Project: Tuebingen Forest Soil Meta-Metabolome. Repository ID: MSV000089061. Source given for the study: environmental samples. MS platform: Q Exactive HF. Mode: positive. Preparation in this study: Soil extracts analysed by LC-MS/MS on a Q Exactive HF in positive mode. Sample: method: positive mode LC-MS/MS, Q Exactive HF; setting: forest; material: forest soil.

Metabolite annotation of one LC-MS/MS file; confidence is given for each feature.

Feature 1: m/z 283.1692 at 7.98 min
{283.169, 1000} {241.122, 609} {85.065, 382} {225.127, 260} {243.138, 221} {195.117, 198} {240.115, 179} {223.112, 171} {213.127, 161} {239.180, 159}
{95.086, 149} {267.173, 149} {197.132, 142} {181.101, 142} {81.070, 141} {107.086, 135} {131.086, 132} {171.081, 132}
Ion formula C19H23O2+; adduct and structure open. Estimated probability 1.00.
Possible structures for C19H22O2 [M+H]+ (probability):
  12-hydroxy-1-oxo-20-norabieta-5(10),6,8,11,13-pentaene, CC(C)c1cc2ccc3c(c2cc1O)C(=O)CCC3(C)C (7%)
  CC1=C2C=Cc3c(ccc(C(C)C)c3O)C2(C)CCC1=O (in silico) (5%)
  none of these (88%)
Assigned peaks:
  81.070: C6H9+
  85.065: C5H9O+
  95.086: C7H11+
  107.086: C8H11+
  171.081: C12H11O+
  181.101: C14H13+
  195.117: C15H15+ (loss of C4H8O2)
  197.132: C15H17+ (loss of C4H6O2)
  213.127: C15H17O+ (loss of C4H6O)
  223.112: C16H15O+ (loss of C3H8O)
  225.127: C16H17O+ (loss of C3H6O)
  239.180: C18H23+ (loss of CO2)
  240.115: C16H16O2+•
  241.122: C16H17O2+ (loss of C3H6)
  243.138: C16H19O2+ (loss of C3H4)
  283.169: C19H23O2+ (precursor)

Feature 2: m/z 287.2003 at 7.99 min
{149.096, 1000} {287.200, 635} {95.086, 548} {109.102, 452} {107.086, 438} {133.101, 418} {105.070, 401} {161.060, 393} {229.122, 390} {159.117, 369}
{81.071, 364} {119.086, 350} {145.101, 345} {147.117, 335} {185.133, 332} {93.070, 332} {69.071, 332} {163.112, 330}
Ion formula C19H27O2+; adduct and structure open. Estimated probability 1.00.
Assigned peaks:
  69.071: C5H9+
  81.071: C6H9+
  93.070: C7H9+
  95.086: C7H11+
  105.070: C8H9+
  107.086: C8H11+
  109.102: C8H13+
  119.086: C9H11+
  161.060: C10H9O2+
  163.112: C11H15O+
  185.133: C14H17+
  229.122: C15H17O2+ (loss of C4H10)
  287.200: C19H27O2+ (precursor)

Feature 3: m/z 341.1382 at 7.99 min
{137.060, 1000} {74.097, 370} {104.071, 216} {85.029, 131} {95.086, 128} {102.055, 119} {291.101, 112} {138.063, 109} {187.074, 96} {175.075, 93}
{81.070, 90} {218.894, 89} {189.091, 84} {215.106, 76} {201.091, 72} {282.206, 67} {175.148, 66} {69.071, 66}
Ion formula C20H21O5+; adduct and structure open. Estimated probability 1.00.
Possible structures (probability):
  pinoresinol, COc1cc(C2OCC3C(c4ccc(O)c(OC)c4)OCC23)ccc1O as [M+H-H2O]+ (23%)
  COc1cc(C2OCC3C(c4ccc5c(c4)CO5)OCC23)ccc1O as [M+H]+ (3%)
  none of these (74%)
Assigned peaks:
  69.071: C5H9+
  81.070: C6H9+
  85.029: C4H5O2+
  95.086: C7H11+
  137.060: C8H9O2+
  175.075: C11H11O2+
  189.091: C12H13O2+
  201.091: C13H13O2+
  215.106: C14H15O2+

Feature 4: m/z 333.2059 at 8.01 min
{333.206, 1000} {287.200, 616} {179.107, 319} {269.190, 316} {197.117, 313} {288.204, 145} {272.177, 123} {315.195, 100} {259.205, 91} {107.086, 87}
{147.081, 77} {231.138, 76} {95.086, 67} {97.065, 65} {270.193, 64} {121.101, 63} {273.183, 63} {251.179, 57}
Ion formula C20H29O4+; adduct and structure open. Estimated probability 1.00.
Assigned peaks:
  95.086: C7H11+
  97.065: C6H9O+
  107.086: C8H11+
  179.107: C11H15O2+
  197.117: C11H17O3+
  231.138: C15H19O2+
  251.179: C19H23+ (loss of CH6O4)
  259.205: C18H27O+ (loss of C2H2O3)
  269.190: C19H25O+ (loss of CH2O2 + H2O)
  272.177: C18H24O2+•
  287.200: C19H27O2+ (loss of CH2O2)
  315.195: C20H27O3+ (loss of H2O)
  333.206: C20H29O4+ (precursor)

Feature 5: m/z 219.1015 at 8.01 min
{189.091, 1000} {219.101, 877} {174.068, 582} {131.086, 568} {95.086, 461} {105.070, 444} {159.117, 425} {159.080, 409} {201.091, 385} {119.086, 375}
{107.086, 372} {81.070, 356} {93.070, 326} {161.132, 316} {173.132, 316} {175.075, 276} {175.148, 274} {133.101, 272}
Ion formula C13H15O3+; adduct and structure open. Estimated probability 0.99.
Assigned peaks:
  81.070: C6H9+
  93.070: C7H9+
  95.086: C7H11+
  105.070: C8H9+
  107.086: C8H11+
  119.086: C9H11+
  159.080: C11H11O+ (loss of C2H4O2)
  174.068: C11H10O2+•
  189.091: C12H13O2+ (loss of CH2O)
  201.091: C13H13O2+ (loss of H2O)
  219.101: C13H15O3+ (precursor)

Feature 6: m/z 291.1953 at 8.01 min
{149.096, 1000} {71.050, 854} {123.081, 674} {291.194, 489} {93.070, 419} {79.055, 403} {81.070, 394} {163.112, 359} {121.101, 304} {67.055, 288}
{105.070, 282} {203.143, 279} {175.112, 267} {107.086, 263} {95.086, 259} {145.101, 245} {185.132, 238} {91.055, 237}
Ion formula C18H27O3+; adduct and structure open. Estimated probability 1.00.
Assigned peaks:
  67.055: C5H7+
  71.050: C4H7O+
  79.055: C6H7+
  81.070: C6H9+
  91.055: C7H7+
  93.070: C7H9+
  95.086: C7H11+
  105.070: C8H9+
  107.086: C8H11+
  123.081: C8H11O+
  163.112: C11H15O+
  175.112: C12H15O+
  185.132: C14H17+
  203.143: C14H19O+ (loss of C4H8O2)
  291.194: C18H27O3+ (precursor)

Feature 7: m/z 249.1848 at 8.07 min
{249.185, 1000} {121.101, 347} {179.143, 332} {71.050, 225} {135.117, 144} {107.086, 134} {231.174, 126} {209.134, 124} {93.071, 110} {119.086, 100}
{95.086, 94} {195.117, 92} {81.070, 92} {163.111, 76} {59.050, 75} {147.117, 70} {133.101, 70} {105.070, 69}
Ion formula C16H25O2+; adduct and structure open. Estimated probability 0.99.
Assigned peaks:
  59.050: C3H7O+
  71.050: C4H7O+
  81.070: C6H9+
  93.071: C7H9+
  95.086: C7H11+
  105.070: C8H9+
  107.086: C8H11+
  119.086: C9H11+
  135.117: C10H15+
  163.111: C11H15O+ (loss of C5H10O)
  179.143: C12H19O+ (loss of C4H6O)
  231.174: C16H23O+ (loss of H2O)
  249.185: C16H25O2+ (precursor)

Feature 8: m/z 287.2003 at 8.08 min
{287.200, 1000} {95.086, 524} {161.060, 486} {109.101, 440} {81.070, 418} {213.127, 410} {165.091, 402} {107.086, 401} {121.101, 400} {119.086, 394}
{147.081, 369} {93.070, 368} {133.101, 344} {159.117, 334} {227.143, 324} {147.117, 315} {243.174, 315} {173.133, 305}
Ion formula C19H27O2+; adduct and structure open. Estimated probability 0.99.
Assigned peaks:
  81.070: C6H9+
  93.070: C7H9+
  95.086: C7H11+
  107.086: C8H11+
  109.101: C8H13+
  119.086: C9H11+
  161.060: C10H9O2+
  165.091: C10H13O2+
  173.133: C13H17+
  213.127: C15H17O+ (loss of C4H10O)
  227.143: C16H19O+ (loss of C3H8O)
  287.200: C19H27O2+ (precursor)

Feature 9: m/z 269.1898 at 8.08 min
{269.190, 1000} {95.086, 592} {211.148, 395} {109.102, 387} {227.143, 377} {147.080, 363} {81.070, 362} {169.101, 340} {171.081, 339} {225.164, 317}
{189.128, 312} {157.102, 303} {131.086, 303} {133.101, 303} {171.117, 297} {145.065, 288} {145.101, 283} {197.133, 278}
Ion formula C19H25O+; adduct and structure open. Estimated probability 0.99.
Assigned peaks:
  81.070: C6H9+
  95.086: C7H11+
  109.102: C8H13+
  145.065: C10H9O+
  157.102: C12H13+
  169.101: C13H13+
  171.081: C12H11O+ (loss of C7H14)
  171.117: C13H15+ (loss of C6H10O)
  189.128: C13H17O+ (loss of C6H8)
  197.133: C15H17+ (loss of C4H8O)
  211.148: C16H19+ (loss of C3H6O)
  225.164: C17H21+ (loss of C2H4O)
  227.143: C16H19O+ (loss of C3H6)
  269.190: C19H25O+ (precursor)

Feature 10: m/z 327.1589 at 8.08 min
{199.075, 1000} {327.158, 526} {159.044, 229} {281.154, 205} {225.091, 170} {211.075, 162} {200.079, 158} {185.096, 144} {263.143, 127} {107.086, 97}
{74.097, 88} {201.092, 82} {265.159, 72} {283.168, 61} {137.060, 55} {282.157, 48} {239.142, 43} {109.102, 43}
Ion formula C20H23O4+; adduct and structure open. Estimated probability 1.00.
Assigned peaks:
  107.086: C8H11+
  109.102: C8H13+
  137.060: C8H9O2+
  159.044: C10H7O2+
  185.096: C13H13O+
  199.075: C13H11O2+
  201.092: C13H13O2+
  211.075: C14H11O2+
  225.091: C15H13O2+
  263.143: C19H19O+ (loss of CH2O2 + H2O)
  265.159: C19H21O+ (loss of CH2O3)
  281.154: C19H21O2+ (loss of CH2O2)
  327.158: C20H23O4+ (precursor)

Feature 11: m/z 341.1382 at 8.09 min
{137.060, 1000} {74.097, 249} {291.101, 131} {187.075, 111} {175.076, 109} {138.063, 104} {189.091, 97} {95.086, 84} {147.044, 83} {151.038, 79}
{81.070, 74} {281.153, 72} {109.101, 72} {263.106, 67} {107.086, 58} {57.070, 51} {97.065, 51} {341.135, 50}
Ion formula C20H21O5+; adduct and structure open. Estimated probability 1.00.
Possible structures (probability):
  pinoresinol, COc1cc(C2OCC3C(c4ccc(O)c(OC)c4)OCC23)ccc1O as [M+H-H2O]+ (23%)
  COc1cc(C2OCC3C(c4ccc5c(c4)CO5)OCC23)ccc1O as [M+H]+ (3%)
  none of these (74%)
Assigned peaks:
  57.070: C4H9+
  81.070: C6H9+
  95.086: C7H11+
  97.065: C6H9O+
  107.086: C8H11+
  109.101: C8H13+
  137.060: C8H9O2+
  147.044: C9H7O2+
  151.038: C8H7O3+
  175.076: C11H11O2+
  187.075: C12H11O2+
  189.091: C12H13O2+
  291.101: C19H15O3+ (loss of CH6O2)
  341.135: C20H21O5+ (precursor)

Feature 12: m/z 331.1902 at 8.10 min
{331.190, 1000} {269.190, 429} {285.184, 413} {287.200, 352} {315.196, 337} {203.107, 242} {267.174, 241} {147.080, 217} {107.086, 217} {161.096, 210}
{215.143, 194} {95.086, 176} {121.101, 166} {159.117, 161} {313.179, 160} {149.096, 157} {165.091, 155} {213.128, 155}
Ion formula C20H27O4+; adduct and structure open. Estimated probability 1.00.
Assigned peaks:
  95.086: C7H11+
  107.086: C8H11+
  161.096: C11H13O+
  165.091: C10H13O2+
  203.107: C13H15O2+
  213.128: C15H17O+
  215.143: C15H19O+
  269.190: C19H25O+ (loss of CH2O3)
  285.184: C19H25O2+ (loss of CH2O2)
  331.190: C20H27O4+ (precursor)

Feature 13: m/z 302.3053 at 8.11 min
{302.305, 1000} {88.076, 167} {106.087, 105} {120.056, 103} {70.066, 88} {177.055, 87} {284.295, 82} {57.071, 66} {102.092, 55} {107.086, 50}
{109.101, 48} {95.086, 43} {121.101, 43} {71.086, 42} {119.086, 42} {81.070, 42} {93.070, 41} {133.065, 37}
Ion formula C18H40NO2+; adduct and structure open. Estimated probability 1.00.
Assigned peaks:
  57.071: C4H9+
  71.086: C5H11+
  81.070: C6H9+
  93.070: C7H9+
  95.086: C7H11+
  107.086: C8H11+
  109.101: C8H13+
  284.295: C18H38NO+ (loss of H2O)
  302.305: C18H40NO2+ (precursor)

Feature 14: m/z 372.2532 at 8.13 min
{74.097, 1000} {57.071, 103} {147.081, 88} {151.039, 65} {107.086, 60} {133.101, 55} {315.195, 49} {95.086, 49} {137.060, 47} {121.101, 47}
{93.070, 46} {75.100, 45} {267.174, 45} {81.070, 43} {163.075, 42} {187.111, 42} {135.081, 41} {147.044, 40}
Ion formula C23H34NO3+; adduct and structure open. Another ion of the same compound would help confirm this. Estimated probability 0.93.
Assigned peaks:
  57.071: C4H9+
  74.097: C4H12N+
  81.070: C6H9+
  93.070: C7H9+
  95.086: C7H11+
  107.086: C8H11+
  135.081: C9H11O+
  137.060: C8H9O2+
  147.044: C9H7O2+
  151.039: C8H7O3+
  163.075: C10H11O2+
  187.111: C13H15O+
  267.174: C19H23O+
  315.195: C20H27O3+ (loss of C3H7N)

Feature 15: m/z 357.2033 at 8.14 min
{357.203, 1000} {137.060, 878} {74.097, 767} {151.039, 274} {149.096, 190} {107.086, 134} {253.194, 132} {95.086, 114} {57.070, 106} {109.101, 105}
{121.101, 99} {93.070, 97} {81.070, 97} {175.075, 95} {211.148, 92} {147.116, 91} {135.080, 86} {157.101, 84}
Ion C20H30NaO4+, likely [M+Na]+ of C20H30O4; structure open. Estimated probability 0.96.
Assigned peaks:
  57.070: C4H9+
  81.070: C6H9+
  93.070: C7H9+
  95.086: C7H11+
  107.086: C8H11+
  109.101: C8H13+
  135.080: C9H11O+
  137.060: C8H9O2+
  151.039: C8H7O3+
  157.101: C12H13+
  175.075: C11H11O2+
  211.148: C16H19+
  357.203: C20H30NaO4+ (precursor)

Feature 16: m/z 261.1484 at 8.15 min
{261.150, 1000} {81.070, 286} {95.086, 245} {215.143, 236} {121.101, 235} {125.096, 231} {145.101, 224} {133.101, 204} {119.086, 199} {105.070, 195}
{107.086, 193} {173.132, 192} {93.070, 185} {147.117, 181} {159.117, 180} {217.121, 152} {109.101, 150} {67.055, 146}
Ion formula C16H21O3+; adduct and structure open. Estimated probability 1.00.
Assigned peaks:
  67.055: C5H7+
  81.070: C6H9+
  93.070: C7H9+
  95.086: C7H11+
  105.070: C8H9+
  107.086: C8H11+
  109.101: C8H13+
  119.086: C9H11+
  125.096: C8H13O+
  173.132: C13H17+ (loss of C3H4O3)
  215.143: C15H19O+ (loss of CH2O2)
  261.150: C16H21O3+ (precursor)

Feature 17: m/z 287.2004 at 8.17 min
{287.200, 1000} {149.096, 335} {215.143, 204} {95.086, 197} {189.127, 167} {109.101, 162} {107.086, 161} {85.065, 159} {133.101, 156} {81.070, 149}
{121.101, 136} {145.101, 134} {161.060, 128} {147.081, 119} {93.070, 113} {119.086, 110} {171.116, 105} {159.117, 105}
Ion formula C19H27O2+; adduct and structure open. Estimated probability 0.99.
Assigned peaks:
  81.070: C6H9+
  85.065: C5H9O+
  93.070: C7H9+
  95.086: C7H11+
  107.086: C8H11+
  109.101: C8H13+
  119.086: C9H11+
  161.060: C10H9O2+
  171.116: C13H15+
  189.127: C13H17O+ (loss of C6H10O)
  215.143: C15H19O+ (loss of C4H8O)
  287.200: C19H27O2+ (precursor)

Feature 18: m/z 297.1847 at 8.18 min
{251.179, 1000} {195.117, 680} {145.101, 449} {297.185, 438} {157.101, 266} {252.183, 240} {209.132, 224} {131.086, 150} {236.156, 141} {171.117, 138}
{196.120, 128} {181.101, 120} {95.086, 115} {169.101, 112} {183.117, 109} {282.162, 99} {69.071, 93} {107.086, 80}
Ion formula C20H25O2+; adduct and structure open. Estimated probability 1.00.
Assigned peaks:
  69.071: C5H9+
  95.086: C7H11+
  107.086: C8H11+
  157.101: C12H13+
  169.101: C13H13+
  171.117: C13H15+
  181.101: C14H13+
  183.117: C14H15+
  195.117: C15H15+
  209.132: C16H17+ (loss of C4H8O2)
  236.156: C18H20+•
  251.179: C19H23+ (loss of CH2O2)
  297.185: C20H25O2+ (precursor)

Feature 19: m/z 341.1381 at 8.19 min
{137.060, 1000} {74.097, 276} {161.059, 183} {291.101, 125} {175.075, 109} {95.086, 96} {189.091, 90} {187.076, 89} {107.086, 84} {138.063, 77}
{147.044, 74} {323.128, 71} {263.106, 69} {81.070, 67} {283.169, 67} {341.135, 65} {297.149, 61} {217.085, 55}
Ion formula C20H21O5+; adduct and structure open. Estimated probability 1.00.
Possible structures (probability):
  pinoresinol, COc1cc(C2OCC3C(c4ccc(O)c(OC)c4)OCC23)ccc1O as [M+H-H2O]+ (23%)
  COc1cc(C2OCC3C(c4ccc5c(c4)CO5)OCC23)ccc1O as [M+H]+ (3%)
  none of these (74%)
Assigned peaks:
  81.070: C6H9+
  95.086: C7H11+
  107.086: C8H11+
  137.060: C8H9O2+
  147.044: C9H7O2+
  161.059: C10H9O2+
  175.075: C11H11O2+
  187.076: C12H11O2+
  189.091: C12H13O2+
  217.085: C13H13O3+
  297.149: C19H21O3+ (loss of CO2)
  323.128: C20H19O4+ (loss of H2O)
  341.135: C20H21O5+ (precursor)

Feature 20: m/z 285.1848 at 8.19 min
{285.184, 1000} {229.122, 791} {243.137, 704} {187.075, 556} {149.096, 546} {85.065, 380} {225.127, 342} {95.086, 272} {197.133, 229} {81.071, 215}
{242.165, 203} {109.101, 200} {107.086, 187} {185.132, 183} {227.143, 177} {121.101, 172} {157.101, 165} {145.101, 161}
Ion formula C19H25O2+; adduct and structure open. Estimated probability 0.99.
Assigned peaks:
  81.071: C6H9+
  85.065: C5H9O+
  95.086: C7H11+
  107.086: C8H11+
  109.101: C8H13+
  157.101: C12H13+
  185.132: C14H17+
  187.075: C12H11O2+ (loss of C7H14)
  197.133: C15H17+ (loss of C4H8O2)
  225.127: C16H17O+ (loss of C3H8O)
  227.143: C16H19O+ (loss of C3H6O)
  229.122: C15H17O2+ (loss of C4H8)
  243.137: C16H19O2+ (loss of C3H6)
  285.184: C19H25O2+ (precursor)

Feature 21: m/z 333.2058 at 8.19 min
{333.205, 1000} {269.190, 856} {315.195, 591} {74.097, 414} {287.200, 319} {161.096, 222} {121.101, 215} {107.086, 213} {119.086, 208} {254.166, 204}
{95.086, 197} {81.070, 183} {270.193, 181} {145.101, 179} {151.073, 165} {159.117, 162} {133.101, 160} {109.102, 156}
Ion C20H29O4+, likely [M+H]+ of C20H28O4; structure open. Estimated probability 0.92.
Assigned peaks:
  81.070: C6H9+
  95.086: C7H11+
  107.086: C8H11+
  109.102: C8H13+
  119.086: C9H11+
  161.096: C11H13O+
  254.166: C18H22O+•
  269.190: C19H25O+ (loss of CH2O2 + H2O)
  315.195: C20H27O3+ (loss of H2O)
  333.205: C20H29O4+ (precursor)

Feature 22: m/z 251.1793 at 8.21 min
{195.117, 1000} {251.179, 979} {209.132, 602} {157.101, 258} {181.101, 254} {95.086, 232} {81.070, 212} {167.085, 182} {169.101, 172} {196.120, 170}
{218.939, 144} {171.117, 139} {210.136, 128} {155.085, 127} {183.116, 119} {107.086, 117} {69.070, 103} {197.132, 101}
Ion formula C19H23+; adduct and structure open. Estimated probability 0.94.
Assigned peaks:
  69.070: C5H9+
  81.070: C6H9+
  95.086: C7H11+
  107.086: C8H11+
  155.085: C12H11+ (loss of C7H12)
  157.101: C12H13+ (loss of C7H10)
  167.085: C13H11+ (loss of C6H12)
  169.101: C13H13+ (loss of C6H10)
  171.117: C13H15+ (loss of C6H8)
  181.101: C14H13+ (loss of C5H10)
  183.116: C14H15+ (loss of C5H8)
  195.117: C15H15+ (loss of C4H8)
  197.132: C15H17+ (loss of C4H6)
  209.132: C16H17+ (loss of C3H6)
  251.179: C19H23+ (precursor)

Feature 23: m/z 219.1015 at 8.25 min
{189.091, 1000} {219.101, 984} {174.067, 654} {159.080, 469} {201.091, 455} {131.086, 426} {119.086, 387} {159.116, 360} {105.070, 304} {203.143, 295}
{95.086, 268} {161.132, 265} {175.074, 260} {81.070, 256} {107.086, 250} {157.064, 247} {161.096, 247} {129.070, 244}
Ion formula C13H15O3+; adduct and structure open. Estimated probability 1.00.
Assigned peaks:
  81.070: C6H9+
  95.086: C7H11+
  105.070: C8H9+
  107.086: C8H11+
  119.086: C9H11+
  129.070: C10H9+ (loss of C3H6O3)
  157.064: C11H9O+ (loss of C2H6O2)
  159.080: C11H11O+ (loss of C2H4O2)
  161.096: C11H13O+ (loss of C2H2O2)
  174.067: C11H10O2+•
  189.091: C12H13O2+ (loss of CH2O)
  201.091: C13H13O2+ (loss of H2O)
  219.101: C13H15O3+ (precursor)

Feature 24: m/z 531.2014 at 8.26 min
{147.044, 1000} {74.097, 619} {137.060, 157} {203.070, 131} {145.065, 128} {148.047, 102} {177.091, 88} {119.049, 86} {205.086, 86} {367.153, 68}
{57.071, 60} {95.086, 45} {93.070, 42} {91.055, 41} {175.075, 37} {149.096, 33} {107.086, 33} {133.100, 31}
No annotation.

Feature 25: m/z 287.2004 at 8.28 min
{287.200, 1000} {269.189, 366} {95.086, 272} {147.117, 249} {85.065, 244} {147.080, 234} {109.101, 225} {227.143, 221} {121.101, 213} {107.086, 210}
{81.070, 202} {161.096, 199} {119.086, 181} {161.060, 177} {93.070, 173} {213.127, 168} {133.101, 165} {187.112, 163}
Ion formula C19H27O2+; adduct and structure open. Estimated probability 1.00.
Assigned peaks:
  81.070: C6H9+
  85.065: C5H9O+
  93.070: C7H9+
  95.086: C7H11+
  107.086: C8H11+
  109.101: C8H13+
  119.086: C9H11+
  161.060: C10H9O2+
  161.096: C11H13O+
  187.112: C13H15O+
  213.127: C15H17O+ (loss of C4H10O)
  227.143: C16H19O+ (loss of C3H8O)
  269.189: C19H25O+ (loss of H2O)
  287.200: C19H27O2+ (precursor)

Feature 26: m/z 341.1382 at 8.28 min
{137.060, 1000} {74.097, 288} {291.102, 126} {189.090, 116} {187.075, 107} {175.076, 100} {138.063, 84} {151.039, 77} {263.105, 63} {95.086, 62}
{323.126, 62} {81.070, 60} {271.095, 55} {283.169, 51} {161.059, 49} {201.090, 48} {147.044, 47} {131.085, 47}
Ion formula C20H21O5+; adduct and structure open. Estimated probability 1.00.
Possible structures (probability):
  pinoresinol, COc1cc(C2OCC3C(c4ccc(O)c(OC)c4)OCC23)ccc1O as [M+H-H2O]+ (23%)
  COc1cc(C2OCC3C(c4ccc5c(c4)CO5)OCC23)ccc1O as [M+H]+ (3%)
  none of these (74%)
Assigned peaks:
  81.070: C6H9+
  95.086: C7H11+
  137.060: C8H9O2+
  147.044: C9H7O2+
  151.039: C8H7O3+
  161.059: C10H9O2+
  175.076: C11H11O2+
  187.075: C12H11O2+
  189.090: C12H13O2+
  291.102: C19H15O3+ (loss of CH6O2)

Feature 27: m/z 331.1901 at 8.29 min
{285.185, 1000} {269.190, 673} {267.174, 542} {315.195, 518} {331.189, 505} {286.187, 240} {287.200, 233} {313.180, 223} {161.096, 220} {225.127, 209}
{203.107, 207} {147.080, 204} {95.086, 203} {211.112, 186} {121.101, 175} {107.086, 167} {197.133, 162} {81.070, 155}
Ion formula C20H27O4+; adduct and structure open. Estimated probability 1.00.
Assigned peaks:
  81.070: C6H9+
  95.086: C7H11+
  107.086: C8H11+
  161.096: C11H13O+
  197.133: C15H17+
  203.107: C13H15O2+
  211.112: C15H15O+
  225.127: C16H17O+
  267.174: C19H23O+ (loss of CH2O2 + H2O)
  269.190: C19H25O+ (loss of CH2O3)
  285.185: C19H25O2+ (loss of CH2O2)
  313.180: C20H25O3+ (loss of H2O)
  331.189: C20H27O4+ (precursor)

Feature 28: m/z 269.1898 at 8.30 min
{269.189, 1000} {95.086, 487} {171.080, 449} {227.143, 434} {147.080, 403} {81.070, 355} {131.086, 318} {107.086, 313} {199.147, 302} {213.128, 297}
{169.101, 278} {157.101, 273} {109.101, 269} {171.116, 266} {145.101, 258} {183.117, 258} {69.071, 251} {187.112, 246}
Ion formula C19H25O+; adduct and structure open. Estimated probability 0.99. Possibly an in-source product of 25.
Assigned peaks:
  69.071: C5H9+
  81.070: C6H9+
  95.086: C7H11+
  107.086: C8H11+
  109.101: C8H13+
  157.101: C12H13+
  169.101: C13H13+
  171.080: C12H11O+ (loss of C7H14)
  171.116: C13H15+ (loss of C6H10O)
  183.117: C14H15+ (loss of C5H10O)
  187.112: C13H15O+ (loss of C6H10)
  213.128: C15H17O+ (loss of C4H8)
  227.143: C16H19O+ (loss of C3H6)
  269.189: C19H25O+ (precursor)

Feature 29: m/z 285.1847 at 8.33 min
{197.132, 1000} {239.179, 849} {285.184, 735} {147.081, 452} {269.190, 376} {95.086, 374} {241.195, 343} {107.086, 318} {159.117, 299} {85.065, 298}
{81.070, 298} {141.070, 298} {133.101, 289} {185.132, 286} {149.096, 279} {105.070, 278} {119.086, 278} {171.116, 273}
Ion formula C19H25O2+; adduct and structure open. Estimated probability 0.99.
Assigned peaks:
  81.070: C6H9+
  85.065: C5H9O+
  95.086: C7H11+
  105.070: C8H9+
  107.086: C8H11+
  119.086: C9H11+
  141.070: C11H9+
  171.116: C13H15+
  185.132: C14H17+
  197.132: C15H17+ (loss of C4H8O2)
  239.179: C18H23+ (loss of CH2O2)
  241.195: C18H25+ (loss of CO2)
  285.184: C19H25O2+ (precursor)
